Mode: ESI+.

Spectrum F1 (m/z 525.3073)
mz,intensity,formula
72.081,39,C4H10N+
86.096,90,C5H12N+
98.032,7,
120.081,100,C8H10N+
124.140,7,
132.144,8,
138.027,6,
157.886,7,
166.086,8,C9H12NO2+
173.007,7,
219.149,76,C13H19N2O+
247.144,45,C14H19N2O2+
279.171,42,C15H23N2O3+
345.292,7,C22H37N2O+
Interpretation: Likely formula C29H40N4O5 ([M+H]+, ion C29H41N4O5+). Confidence 0.95. Eluted at 3.9 min.
Ranked candidates for C29H40N4O5 [M+H]+: CC(C)CC(NC(=O)C(NC(=O)C(N)Cc1ccccc1)C(C)C)C(=O)NC(Cc1ccccc1)C(=O)O (in silico): 0.18 | CCC(C)C(NC(=O)C(NC(=O)C(N)Cc1ccccc1)C(C)C)C(=O)NC(Cc1ccccc1)C(=O)O (in silico): 0.05 | not listed: 0.77

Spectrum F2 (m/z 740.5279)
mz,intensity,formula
72.081,39,C4H10N+
86.097,45,C5H12N+
157.134,50,C8H17N2O+
185.129,100,C9H17N2O2+
185.165,32,C10H21N2O+
199.180,11,C11H23N2O+
213.160,34,C11H21N2O2+
227.176,16,C12H23N2O2+
239.175,17,C13H23N2O2+
284.196,80,C14H26N3O3+
298.213,15,C15H28N3O3+
326.244,11,C17H32N3O3+
397.280,54,
510.369,12,C28H50N2O6+•
Interpretation: Likely formula C37H69N7O8 ([M+H]+, ion C37H70N7O8+). Confidence 0.99. Eluted at 4.2 min.

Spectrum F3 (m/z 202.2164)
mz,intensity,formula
57.070,5,C4H9+
62.060,6,C2H8NO+
119.086,4,
143.050,4,
184.206,4,C12H26N+ (loss of H2O)
185.133,4,
192.987,3,
202.216,100,C12H28NO+ precursor
Interpretation: The ion is C12H28NO+. Confidence 0.96. Eluted at 4.3 min.

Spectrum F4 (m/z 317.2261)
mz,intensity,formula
53.013,2,
61.092,2,
95.086,3,C7H11+
159.118,3,C12H15+
209.133,40,C16H17+
210.135,3,
235.149,4,C18H19+ (loss of C6H10)
253.194,4,C19H25+ (loss of C5H4)
261.164,3,C20H21+ (loss of C4H8)
263.179,6,C20H23+ (loss of C4H6)
299.200,4,
317.226,100,C24H29+ precursor
Interpretation: Best ion formula, uncertain: C24H29+. Confidence 0.83. Eluted at 4.6 min.

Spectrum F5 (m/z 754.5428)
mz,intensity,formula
72.081,43,C4H10N+
86.097,64,C5H12N+
157.133,40,C8H17N2O+
185.128,100,C9H17N2O2+
185.165,28,C10H21N2O+
213.160,15,C11H21N2O2+
227.175,13,C12H23N2O2+
253.193,10,
284.196,84,C14H26N3O3+
317.216,8,
326.245,14,
397.281,42,
510.366,10,
550.987,8,
Interpretation: Likely formula C38H71N7O8 ([M+H]+, ion C38H72N7O8+). Confidence 0.95. Eluted at 4.7 min.

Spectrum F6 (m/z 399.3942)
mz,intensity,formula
79.966,4,
84.980,4,
100.112,85,C6H14N+
109.101,8,C8H13+
117.139,30,C6H17N2+
146.874,4,
317.988,5,
355.988,6,
381.383,100,C24H49N2O+ (loss of H2O)
382.387,8,
399.394,54,C24H51N2O2+ precursor
Interpretation: Likely formula C24H50N2O2 ([M+H]+, ion C24H51N2O2+). Confidence 0.98. Eluted at 5.5 min.
Ranked candidates for C24H50N2O2 [M+H]+: N-(6-aminohexyl)-12-hydroxyoctadecanamide, CCCCCCC(O)CCCCCCCCCCC(=O)NCCCCCCN: 0.30 | CCCCCCCCCCCCCCCC(O)CC(=O)NCCCCCCN (in silico): 0.04 | CCCCCCCCC(O)CCCCCCCCC(=O)NCCCCCCN (in silico): 0.03 | not listed: 0.63

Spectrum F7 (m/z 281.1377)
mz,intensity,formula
55.055,7,C4H7+
57.034,15,C3H5O+
61.029,14,C2H5O2+
69.034,36,C4H5O+
83.049,12,C5H7O+
85.028,14,C4H5O2+
91.039,11,C3H7O3+
95.086,7,C7H11+
107.085,57,C8H11+
111.044,12,C6H7O2+
119.085,11,C9H11+
129.055,11,C6H9O3+
135.080,100,C9H11O+
147.065,7,C6H11O4+
Interpretation: The ion is C15H21O5+. Confidence 1.00. Eluted at 5.6 min.
Ranked candidates for C15H22O6 [M+H-H2O]+: Cc1ccc(C2OC(CO)C(O)C(C(O)CO)O2)cc1C: 0.27 | Cc1ccc(C2OCC(O)C(C(O)C(O)CO)O2)cc1C: 0.09 | Cc1ccc(C2OCC(O)C(C(O)C(O)CO)O2)c(C)c1: 0.07 | not listed: 0.57

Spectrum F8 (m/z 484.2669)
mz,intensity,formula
57.034,4,C3H5O+
67.055,7,C5H7+
69.070,11,C5H9+
70.955,4,
71.086,9,C5H11+
74.981,4,
81.070,8,C6H9+
95.086,21,C7H11+
162.078,5,
299.258,100,C18H35O3+
397.937,6,
Interpretation: The ion is C21H43NO9P+. Confidence 1.00. Eluted at 5.6 min.

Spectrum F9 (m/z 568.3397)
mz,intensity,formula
60.005,5,
86.096,12,C5H12N+
104.107,95,C5H14NO+
184.073,100,C5H15NO4P+
204.122,5,C9H18NO4+
409.976,6,
556.931,7,
Interpretation: lysophosphatidylcholine; LPC 22:6; C30H50NO7P; [M+H]+. Eluted at 6.1 min.

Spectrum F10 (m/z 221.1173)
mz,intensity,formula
57.070,21,C4H9+
90.977,12,
133.101,15,C10H13+ (loss of C3H4O3)
137.060,13,C8H9O2+ (loss of C5H8O)
138.959,11,
156.969,31,
161.096,29,C11H13O+ (loss of C2H4O2)
161.133,34,
165.055,100,C9H9O3+ (loss of C4H8)
175.148,16,
179.107,70,C11H15O2+ (loss of C2H2O)
203.143,12,
203.180,13,
221.117,76,C13H17O3+ precursor
Interpretation: The ion is C13H17O3+. Confidence 0.99. Eluted at 6.4 min.

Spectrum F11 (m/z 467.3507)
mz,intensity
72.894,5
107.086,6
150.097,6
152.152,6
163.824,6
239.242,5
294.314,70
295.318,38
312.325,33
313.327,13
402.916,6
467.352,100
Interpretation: No annotation. Eluted at 7.1 min.

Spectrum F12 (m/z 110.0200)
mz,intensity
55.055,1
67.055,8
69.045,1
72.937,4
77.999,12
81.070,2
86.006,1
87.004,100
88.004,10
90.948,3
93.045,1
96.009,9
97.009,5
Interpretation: Unknown. Eluted at 7.1 min.

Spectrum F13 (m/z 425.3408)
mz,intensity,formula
81.070,31,C6H9+
95.085,47,C7H11+
107.085,31,C8H11+
109.101,48,C8H13+
119.085,30,C9H11+
121.101,40,C9H13+
133.101,30,C10H13+
147.116,31,C11H15+
149.132,31,C11H17+
161.133,34,C12H17+
177.163,64,C13H21+
189.163,100,C14H21+
203.179,97,C15H23+
425.340,61,C29H45O2+ precursor
Interpretation: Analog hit: Oleanolic acid | CC1(C)CCC2(C(=O)O)CCC3(C)C(=CCC4C5(C)CCC(O)C(C)(C)C5CCC43C)C2C1 | [M+H-H2O]+ | delta -14.0157 | -CH2. Ion formula C29H45O2+. Treat the relationship as a lead only. Eluted at 7.2 min.

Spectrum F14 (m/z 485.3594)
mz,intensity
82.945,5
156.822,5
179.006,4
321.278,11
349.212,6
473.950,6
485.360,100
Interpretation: Unknown. Eluted at 7.8 min.

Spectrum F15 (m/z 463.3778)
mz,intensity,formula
57.070,41,C4H9+
69.070,15,C5H9+
71.086,43,C5H11+
81.070,10,C6H9+
83.086,14,C6H11+
85.101,14,C6H13+
97.101,10,C7H13+
127.075,77,C7H11O2+
139.075,100,C8H11O2+
165.091,10,C10H13O2+
177.092,15,C11H13O2+
347.332,11,C24H43O+
445.367,36,C29H49O3+ (loss of H2O)
463.376,14,C29H51O4+ precursor
Interpretation: The ion is C29H51O4+. Confidence 0.98. Eluted at 9.2 min.

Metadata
Organism: Mus musculus
Acquired on: Q Exactive
Preparation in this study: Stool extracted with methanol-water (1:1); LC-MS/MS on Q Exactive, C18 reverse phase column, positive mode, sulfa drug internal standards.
Material: stool
Treatment: BBS (control)
Strain: C57BL/6N
Extract: methanol-water (1:1)
Method: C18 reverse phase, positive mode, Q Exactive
Sleep: ad libitum
Time: post stress
Latitude and longitude as deposited: 42.06 N, 87.67 W
Data set: ONR Primary - Stool
Tags: sleep, GNPS, ONR, Stool, Metabolomics
